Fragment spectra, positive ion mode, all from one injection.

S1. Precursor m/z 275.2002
189.1273 100 C13H17O+ (loss of C5H10O)
121.1013 44
95.0860 42 C7H11+ (loss of C11H16O2)
151.0390 34
109.0650 33 C7H9O+ (loss of C11H18O)
147.1167 33 C11H15+ (loss of C7H12O2)
107.0858 33 C8H11+ (loss of C10H16O2)
93.0704 32 C7H9+ (loss of C11H18O2)
133.1013 32
176.0468 32
119.0857 32 C9H11+ (loss of C9H16O2)
123.0806 28
159.1166 28 C12H15+ (loss of C6H12O2)
99.0445 26 C5H7O2+ (loss of C13H20)
109.1015 26 C8H13+ (loss of C10H14O2)
149.0959 24
81.0704 24 C6H9+ (loss of C12H18O2)
171.1166 24 C13H15+ (loss of C5H12O2)
145.1010 23 C11H13+ (loss of C7H14O2)
131.0855 23 C10H11+ (loss of C8H16O2)
105.0702 23 C8H9+ (loss of C10H18O2)
157.1011 21 C12H13+ (loss of C6H14O2)
135.0806 21
257.1937 20
190.1309 19
111.0807 19 C7H11O+ (loss of C11H16O)
147.0804 18 C10H11O+ (loss of C8H16O)
199.1479 18 C15H19+ (loss of C3H8O2)
Result: Ion formula C18H27O2+; adduct and structure open. Estimated probability 1.00. Observed at 3.3 min.

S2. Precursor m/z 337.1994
337.1980 100 C19H29O5+ precursor
109.0651 13 C7H9O+
99.0444 12 C5H7O2+
123.0805 10
107.0857 9 C8H11+
135.0804 9
93.0703 9 C7H9+
95.0860 9 C7H11+
153.0909 9 C9H13O2+ (loss of C10H16O3)
95.0495 9 C6H7O+
125.0961 9
119.0856 8 C9H11+
133.1012 8
81.0704 7 C6H9+
97.0652 7 C6H9O+
111.0808 7 C7H11O+
149.0960 7
121.1014 7
109.1015 7 C8H13+
137.0960 6 C9H13O+
105.0703 6 C8H9+
145.1012 6 C11H13+ (loss of C8H16O5)
127.1116 6
85.0654 6 C5H9O+
121.0649 6 C8H9O+
141.0909 6 C8H13O2+ (loss of C11H16O3)
163.1117 5 C11H15O+ (loss of C8H14O4)
151.1115 5 C10H15O+ (loss of C9H14O4)
Result: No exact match. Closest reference: FA 18:3;O2 ([M+H-H2O]+ 293.2111), shifted by +43.9898 (+CO2). Ion formula C19H29O5+. The formula is firmer than the structure. Observed at 3.3 min.

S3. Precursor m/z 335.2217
125.0961 100
123.0805 78
335.2210 73 C20H31O4+ precursor
107.0857 71 C8H11+
95.0859 70 C7H11+
99.0444 67 C5H7O2+
93.0703 64 C7H9+
109.0651 63 C7H9O+
133.1010 53
111.0807 53 C7H11O+
85.0653 52 C5H9O+
151.1116 52 C10H15O+ (loss of C10H16O3)
95.0496 52 C6H7O+
81.0704 49 C6H9+
121.1013 48
149.0960 48
119.0856 47 C9H11+
317.2159 45
135.0805 42
105.0702 39 C8H9+
145.1011 39 C11H13+ (loss of C9H18O4)
151.0752 37 C9H11O2+ (loss of C11H20O2)
109.1014 36 C8H13+
97.0652 36 C6H9O+
159.1167 35 C12H15+ (loss of C8H16O4)
101.0600 34 C5H9O2+
161.0958 34 C11H13O+ (loss of C9H18O3)
137.0960 32 C9H13O+ (loss of C11H18O3)
Result: Ion formula C20H31O4+; adduct and structure open. Estimated probability 1.00. Observed at 3.4 min.

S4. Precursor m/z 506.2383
309.1481 100 C20H21O3+ (loss of C6H15NO6)
310.1513 25
137.0596 11 C8H9O2+
162.0674 7
133.0647 7 C9H9O+
161.0595 7 C10H9O2+
107.0495 6 C7H7O+
235.0751 5 C16H11O2+
277.1216 5 C19H17O2+
185.0961 4 C13H13O+
147.0803 4 C10H11O+
267.1007 4
163.0751 4
255.1014 4
125.0961 3
229.0858 3
85.0289 3
95.0496 2
105.0701 2
249.1275 2
99.0445 2
109.0650 2
107.0858 2
311.1545 2
123.0804 2
93.0704 2
147.0439 2
95.0859 2
Result: Likely formula C26H32O9 ([M+NH4]+, ion C26H36NO9+). Estimated probability 0.97. Observed at 3.6 min.

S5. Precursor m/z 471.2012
309.1479 100 C20H21O3+ (loss of C6H10O5)
310.1512 28
137.0596 17 C8H9O2+
162.0674 14 C10H10O2+•
133.0647 13 C9H9O+
161.0595 13 C10H9O2+
107.0493 12 C7H7O+
235.0750 11 C16H11O2+
277.1217 9 C19H17O2+ (loss of C7H14O6)
185.0959 8 C13H13O+
267.1011 7 C17H15O3+
255.1010 7 C16H15O3+
147.0802 6 C10H11O+
229.0855 6 C14H13O3+
163.0751 6 C10H11O2+
147.0438 5 C9H7O2+
249.1270 4 C18H17O+
157.0646 4
105.0701 3
131.0492 3
131.0855 3
171.0801 3
215.1065 3
175.0753 3
311.1541 2
201.0907 2
216.1136 2
236.0788 2
Result: Best ion formula, uncertain: C26H31O8+. Estimated probability 0.75. Observed at 3.6 min.

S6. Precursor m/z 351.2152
351.2146 100 C20H31O5+ precursor
99.0444 58 C5H7O2+
101.0600 47 C5H9O2+
125.0961 42
333.2056 41 C20H29O4+ (loss of H2O)
183.1015 36 C10H15O3+ (loss of C10H16O2)
109.0651 30 C7H9O+
107.0858 28 C8H11+
209.1168 28 C12H17O3+ (loss of C8H14O2)
293.1743 27 C17H25O4+ (loss of C3H6O)
149.0960 25
93.0703 23 C7H9+
135.0804 23
123.0805 23
121.1013 23
315.1948 21 C20H27O3+ (loss of 2 H2O)
95.0859 21 C7H11+
167.1064 21 C10H15O2+ (loss of C10H16O3)
189.1273 21 C13H17O+ (loss of C7H14O4)
165.0909 20 C10H13O2+ (loss of C10H18O3)
125.0598 19 C7H9O2+
111.0807 19 C7H11O+
119.0857 17 C9H11+
109.1014 17 C8H13+
153.0908 17 C9H13O2+ (loss of C11H18O3)
147.1167 16 C11H15+
133.1012 16
137.0960 16 C9H13O+
Result: Ion formula C20H31O5+; adduct and structure open. Estimated probability 1.00. Observed at 3.7 min.

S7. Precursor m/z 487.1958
325.1430 100 C20H21O4+ (loss of C6H10O5)
326.1464 26
133.0647 25 C9H9O+
107.0494 23 C7H7O+
177.0545 20 C10H9O3+
178.0622 15 C10H10O3+•
153.0545 13 C8H9O3+
191.0701 11 C11H11O3+
147.0803 8 C10H11O+
179.0699 7 C10H11O3+
185.0960 7 C13H13O+
245.0806 4 C14H13O4+
271.0959 4 C16H15O4+
161.0960 4
147.0441 4
125.0962 3
219.1008 3
193.0857 3
121.0649 3
187.0751 3
137.0596 3
145.0649 3
105.0702 3
107.0857 3
99.0444 3
231.1010 3
146.0363 3
109.0650 3
Result: Formula only (level 4): ion C26H31O9+; adduct uncertain. Observed at 3.7 min.

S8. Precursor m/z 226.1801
226.1799 100 C13H24NO2+ precursor
180.1745 68 C12H22N+ (loss of CH2O2)
109.1014 59 C8H13+ (loss of C5H11NO2)
163.1480 38 C12H19+ (loss of CH5NO2)
95.0859 35 C7H11+ (loss of C6H13NO2)
81.0704 34 C6H9+ (loss of C7H15NO2)
125.0962 34
107.0858 34 C8H11+ (loss of C5H13NO2)
97.1016 32 C7H13+ (loss of C6H11NO2)
121.1013 30
83.0861 30 C6H11+ (loss of C7H13NO2)
209.1530 27 C13H21O2+ (loss of NH3)
167.0702 26
151.1116 24 C10H15O+ (loss of C3H9NO)
123.0805 24
93.0703 23 C7H9+ (loss of C6H15NO2)
173.1323 19 C13H17+ (loss of 2 H2O + NH3)
127.1118 18 C8H15O+ (loss of C5H9NO)
99.0444 17 C5H7O2+ (loss of C8H17N)
167.1428 16 C11H19O+ (loss of C2H5NO)
99.0808 16 C6H11O+ (loss of C7H13NO)
149.1324 15 C11H17+ (loss of C2H7NO2)
191.1430 14 C13H19O+ (loss of H2O + NH3)
111.0807 14 C7H11O+ (loss of C6H13NO)
189.1121 13
181.1585 12 C12H21O+ (loss of CH3NO)
97.0652 12 C6H9O+ (loss of C7H15NO)
133.1011 12
Result: Ion formula C13H24NO2+; adduct and structure open. Estimated probability 0.99. Observed at 3.8 min.

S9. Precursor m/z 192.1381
119.0493 100 C8H7O+ (loss of C4H11N)
192.1381 85 C12H18NO+ precursor
161.0596 46
105.0702 29 C8H9+ (loss of C4H9NO)
133.0648 29 C9H9O+ (loss of C3H9N)
133.1011 29
135.1168 27 C10H15+ (loss of C2H3NO)
147.1167 22 C11H15+ (loss of CH3NO)
93.0703 14 C7H9+ (loss of C5H9NO)
107.0858 12 C8H11+ (loss of C4H7NO)
175.1479 12
119.0857 11 C9H11+ (loss of C3H7NO)
120.0526 11
175.1117 10 C12H15O+ (loss of NH3)
91.0546 8 C7H7+ (loss of C5H11NO)
100.0760 6 C5H10NO+ (loss of C7H8)
135.0805 6
131.0855 5 C10H11+ (loss of C2H7NO)
109.0650 5 C7H9O+ (loss of C5H9N)
79.0547 5 C6H7+ (loss of C6H11NO)
157.1010 5 C12H13+ (loss of H2O + NH3)
81.0705 4 C6H9+ (loss of C6H9NO)
95.0859 4 C7H11+ (loss of C5H7NO)
162.0628 4
83.0497 4
149.0961 3
115.0544 3
95.0495 3
Result: Ion formula C12H18NO+; adduct and structure open. Estimated probability 1.00. Observed at 3.9 min.

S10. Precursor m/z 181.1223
181.1221 100 C11H17O2+ precursor
135.1167 20 C10H15+ (loss of CH2O2)
163.1115 17 C11H15O+ (loss of H2O)
95.0859 15 C7H11+ (loss of C4H6O2)
95.0496 15 C6H7O+ (loss of C5H10O)
123.0441 14 C7H7O2+ (loss of C4H10)
121.1013 14
107.0858 13 C8H11+ (loss of C3H6O2)
123.0805 13
93.0703 12 C7H9+ (loss of C4H8O2)
165.0909 11 C10H13O2+ (loss of CH4)
125.0597 10 C7H9O2+ (loss of C4H8)
81.0704 8 C6H9+ (loss of C5H8O2)
99.0443 8 C5H7O2+ (loss of C6H10)
137.0961 8 C9H13O+ (loss of C2H4O)
121.0650 6 C8H9O+ (loss of C3H8O)
113.9639 6
135.0804 6
119.0856 6 C9H11+ (loss of C2H6O2)
145.1011 6 C11H13+ (loss of 2 H2O)
97.0651 6 C6H9O+ (loss of C5H8O)
139.0752 5 C8H11O2+ (loss of C3H6)
109.1014 5 C8H13+ (loss of C3H4O2)
155.0701 4
153.0930 4
147.0802 4 C10H11O+ (loss of CH6O)
163.0753 4
79.0548 4 C6H7+ (loss of C5H10O2)
Result: Likely formula C11H16O2 ([M+H]+, ion C11H17O2+). Estimated probability 0.91. Observed at 3.9 min.
Structure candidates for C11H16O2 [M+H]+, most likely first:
Dihydroactinidiolide, CC1(C)CCCC2(C)OC(=O)C=C12 22%
4-cyclohexylidene-3-methylbut-2-enoic acid, CC(=CC(=O)O)C=C1CCCCC1 4%
not listed 74%

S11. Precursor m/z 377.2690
125.0962 100
107.0859 84 C8H11+
95.0859 67 C7H11+
93.0703 62 C7H9+
123.0805 60
127.1118 60
121.1013 59
109.0650 57 C7H9O+
99.0444 55 C5H7O2+
109.1014 54 C8H13+
133.1011 54
149.0960 53
119.0857 49 C9H11+
135.0821 49
209.1203 49
85.0652 48 C5H9O+
155.1064 46
81.0705 45 C6H9+
147.1167 45 C11H15+
145.1010 43 C11H13+
189.1273 41 C13H17O+ (loss of C10H20O3)
105.0702 40 C8H9+
151.1116 39 C10H15O+
173.1324 38 C13H17+
165.1273 36 C11H17O+
127.0755 35
111.0806 34 C7H11O+
159.1189 34
Result: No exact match. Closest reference: 5-(1,2,4a,5-tetramethyl-7-oxo-3,4,8,8a-tetrahydro-2H-naphthalen-1-yl)-3-methylpentanoic acid, CC1=CC(=O)CC2C1(C)CCC(C)C2(C)CCC(C)CC(=O)O ([M+H]+ 321.2424), shifted by +56.0262 (+C3H4O). That gives C23H36O4 ([M+H]+). The link is tentative. Observed at 4.1 min.

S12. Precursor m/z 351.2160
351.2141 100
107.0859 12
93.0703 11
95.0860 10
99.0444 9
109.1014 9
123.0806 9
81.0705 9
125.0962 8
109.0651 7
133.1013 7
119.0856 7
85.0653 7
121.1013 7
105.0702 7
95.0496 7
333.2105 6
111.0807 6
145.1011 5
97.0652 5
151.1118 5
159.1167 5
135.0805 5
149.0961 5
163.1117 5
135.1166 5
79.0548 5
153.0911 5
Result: No annotation. Observed at 4.1 min.

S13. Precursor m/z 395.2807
125.0961 100
127.1118 63 C8H15O+
155.1064 48 C9H15O2+
107.0858 44 C8H11+
123.0805 41
377.2684 39 C23H37O4+ (loss of H2O)
165.1272 38 C11H17O+
189.1272 35 C13H17O+
109.1014 34 C8H13+
209.1532 34 C13H21O2+ (loss of C10H18O3)
95.0859 32 C7H11+
85.0653 31 C5H9O+
221.1532 30 C14H21O2+ (loss of C9H18O3)
93.0703 30 C7H9+
359.2579 29 C23H35O3+ (loss of 2 H2O)
133.1010 29
99.0445 29 C5H7O2+
295.2263 28 C18H31O3+ (loss of C5H8O2)
151.1115 27 C10H15O+
147.1166 27 C11H15+
193.1586 27 C13H21O+
149.0961 26
81.0704 24 C6H9+
109.0650 24 C7H9O+
99.0808 24 C6H11O+
121.1013 23
119.0857 22 C9H11+
173.1322 21 C13H17+
Result: Ion formula C23H39O5+; adduct and structure open. Estimated probability 0.98. Observed at 4.1 min.

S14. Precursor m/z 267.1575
99.0445 100 C5H7O2+ (loss of C10H16O2)
231.1377 91 C15H19O2+ (loss of 2 H2O)
249.1520 80
95.0859 73 C7H11+ (loss of C8H12O4)
107.0859 73 C8H11+ (loss of C7H12O4)
85.0653 69 C5H9O+ (loss of C10H14O3)
93.0703 64 C7H9+ (loss of C8H14O4)
81.0704 63 C6H9+ (loss of C9H14O4)
121.1012 57
109.0650 56 C7H9O+ (loss of C8H14O3)
205.1220 53 C13H17O2+ (loss of C2H6O2)
191.1066 50 C12H15O2+ (loss of C3H8O2)
267.1590 49 C15H23O4+ precursor
109.1014 46 C8H13+ (loss of C7H10O4)
99.0808 46 C6H11O+ (loss of C9H12O3)
163.1115 45 C11H15O+ (loss of C4H8O3)
123.0805 45
223.1325 44 C13H19O3+ (loss of C2H4O)
209.1166 44 C12H17O3+ (loss of C3H6O)
119.0858 44 C9H11+ (loss of C6H12O4)
111.0807 42 C7H11O+ (loss of C8H12O3)
135.0804 41
95.0495 39 C6H7O+ (loss of C9H16O3)
133.1012 38
135.1169 36 C10H15+ (loss of C5H8O4)
125.0963 36
145.1011 35 C11H13+ (loss of C4H10O4)
97.0652 35 C6H9O+ (loss of C9H14O3)
Result: Ion formula C15H23O4+; adduct and structure open. Estimated probability 1.00. Observed at 4.1 min.
Structure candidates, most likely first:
CC1=COC2OC3(C)CCC4C(C)CCC1C24OO3 as [M+H]+ 14%
Dihydroartemisinin, CC1CCC2C(C)C(O)OC3OC4(C)CCC1C32OO4 as [M+H-H2O]+ 9%
CC1CCC2C(C)C(O)OC3OCC4(C)CC1C32OO4 as [M+H-H2O]+ 4%
not listed 73%

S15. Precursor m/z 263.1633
163.1115 100 C11H15O+ (loss of C5H8O2)
193.0858 92 C11H13O3+ (loss of C5H10)
151.0752 64 C9H11O2+ (loss of C7H12O)
99.0444 64 C5H7O2+ (loss of C11H16O)
133.0648 49
95.0496 41 C6H7O+ (loss of C10H16O2)
123.0441 36 C7H7O2+ (loss of C9H16O)
109.0650 35 C7H9O+ (loss of C9H14O2)
95.0860 35 C7H11+ (loss of C9H12O3)
107.0859 34 C8H11+ (loss of C8H12O3)
205.1222 33 C13H17O2+ (loss of C3H6O)
93.0703 32 C7H9+ (loss of C9H14O3)
81.0704 30 C6H9+ (loss of C10H14O3)
119.0856 28 C9H11+ (loss of C7H12O3)
121.1013 27
135.0804 26
105.0702 26 C8H9+ (loss of C8H14O3)
145.1011 26 C11H13+ (loss of C5H10O3)
109.1013 24 C8H13+ (loss of C8H10O3)
107.0494 24 C7H7O+ (loss of C9H16O2)
123.0805 22
175.0754 20 C11H11O2+ (loss of C5H12O)
137.0598 20 C8H9O2+ (loss of C8H14O)
133.1011 20
135.1168 19 C10H15+ (loss of C6H8O3)
159.1189 18
245.1577 18
149.0960 17
Result: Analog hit: 4,4a-Dimethyl-6-prop-1-en-2-yl-1,3,4,5,6,7-hexahydronaphthalen-2-one | C=C(C)C1CC=C2CC(=O)CC(C)C2(C)C1 | [M+H]+ | delta +43.9898 | +CO2. Formula C16H22O3, [M+H]+. The link is tentative. Observed at 4.3 min.

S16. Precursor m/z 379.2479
209.1169 100 C12H17O3+ (loss of C10H18O2)
93.0703 39 C7H9+
121.1013 37
125.0961 33
95.0859 33 C7H11+
107.0858 32 C8H11+
183.1380 31 C11H19O2+ (loss of C11H16O3)
133.1012 28
109.0651 26 C7H9O+
109.1015 25 C8H13+
99.0445 25 C5H7O2+
81.0704 25 C6H9+
123.0821 24
119.0858 24 C9H11+
149.0962 23
147.1167 19 C11H15+
127.1118 19 C8H15O+
379.2525 19 C22H35O5+ precursor
95.0495 19 C6H7O+
151.1117 19 C10H15O+
163.1116 18 C11H15O+
105.0702 18 C8H9+
85.0654 18 C5H9O+
111.0807 17 C7H11O+
125.0598 17 C7H9O2+
145.1013 17 C11H13+
159.1191 17
153.0910 17 C9H13O2+
Result: Likely formula C22H34O5 ([M+H]+, ion C22H35O5+). Estimated probability 0.84. Observed at 4.3 min.

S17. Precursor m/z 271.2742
240.2319 100 C15H30NO+ (loss of CH5N)
271.2740 37 C16H35N2O+ precursor
241.2352 21
254.2474 13 C16H32NO+ (loss of NH3)
95.0859 4 C7H11+ (loss of C9H24N2O)
109.1014 4
255.2508 3
183.1741 3
81.0704 3
85.1017 2
Result: Likely formula C16H34N2O ([M+H]+, ion C16H35N2O+). Estimated probability 0.99. Observed at 4.4 min.
Structure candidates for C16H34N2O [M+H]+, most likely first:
N-[3-(methylamino)propyl]dodecanamide, CCCCCCCCCCCC(=O)NCCCNC 25%
not listed 75%

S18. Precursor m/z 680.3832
227.1275 100 C12H19O4+
125.0962 84
189.1120 69 C9H17O4+
97.1016 42 C7H13+
475.2541 38 C23H39O10+
107.0858 33 C8H11+
415.2323 27 C21H35O8+
149.0980 26
121.1013 26
457.2426 25 C23H37O9+
184.0731 24 C9H12O4+•
245.1421 23 C15H19NO2+•
167.1090 23
627.3357 20 C32H51O12+ (loss of 2 H2O + NH3)
93.0704 19 C7H9+
95.0859 18 C7H11+
135.0803 17
228.1307 17
81.0704 17 C6H9+
109.1027 17
153.0912 16 C9H13O2+
645.3500 15 C32H53O13+ (loss of H2O + NH3)
171.1039 14 C12H13N+•
397.2214 14 C21H33O7+
83.0860 14 C6H11+
185.1171 14 C10H17O3+
109.0651 12 C7H9O+
411.2373 12 C22H35O7+
Result: Ion formula C32H58NO14+; adduct and structure open. Estimated probability 0.97. Observed at 4.5 min.

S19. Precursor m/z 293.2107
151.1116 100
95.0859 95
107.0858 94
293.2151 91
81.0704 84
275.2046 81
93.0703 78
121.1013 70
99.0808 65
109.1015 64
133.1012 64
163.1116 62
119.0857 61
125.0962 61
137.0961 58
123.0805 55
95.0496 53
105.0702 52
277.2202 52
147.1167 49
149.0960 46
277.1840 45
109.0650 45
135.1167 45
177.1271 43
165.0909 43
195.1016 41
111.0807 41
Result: Unassigned. Observed at 4.7 min.

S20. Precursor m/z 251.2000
95.0860 100 C7H11+ (loss of C9H16O2)
107.0858 66 C8H11+ (loss of C8H16O2)
81.0704 64 C6H9+ (loss of C10H18O2)
109.1014 63 C8H13+ (loss of C8H14O2)
93.0703 57 C7H9+ (loss of C9H18O2)
133.1011 56
121.1014 55
251.2009 49 C16H27O2+ precursor
147.1167 48 C11H15+ (loss of C5H12O2)
123.0805 45
85.0653 41 C5H9O+ (loss of C11H18O)
119.0857 41 C9H11+ (loss of C7H16O2)
235.1692 41 C15H23O2+ (loss of CH4)
135.1169 39 C10H15+ (loss of C6H12O2)
151.1116 39 C10H15O+ (loss of C6H12O)
105.0702 38 C8H9+ (loss of C8H18O2)
83.0860 34 C6H11+ (loss of C10H16O2)
109.0652 34 C7H9O+ (loss of C9H18O)
137.0960 34 C9H13O+ (loss of C7H14O)
233.1535 34
111.0808 33 C7H11O+ (loss of C9H16O)
149.1325 32 C11H17+ (loss of C5H10O2)
99.0444 32 C5H7O2+ (loss of C11H20)
125.0962 31
97.0652 31 C6H9O+ (loss of C10H18O)
135.0805 30
99.0809 29 C6H11O+ (loss of C10H16O)
123.1170 28 C9H15+ (loss of C7H12O2)
Result: Ion formula C16H27O2+; adduct and structure open. Estimated probability 1.00. Observed at 4.8 min.

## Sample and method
Organism listed for the study: Bike
Instrument: Q Exactive
Preparation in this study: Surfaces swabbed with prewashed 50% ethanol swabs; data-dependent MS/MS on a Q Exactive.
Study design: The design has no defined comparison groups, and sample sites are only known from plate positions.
This injection: extract: 50% ethanol swab; material: swab of bike, helmet or lock surface; setting: bike and helmet surfaces
Project: Wide MS Course Human Habitat Group 1
Repository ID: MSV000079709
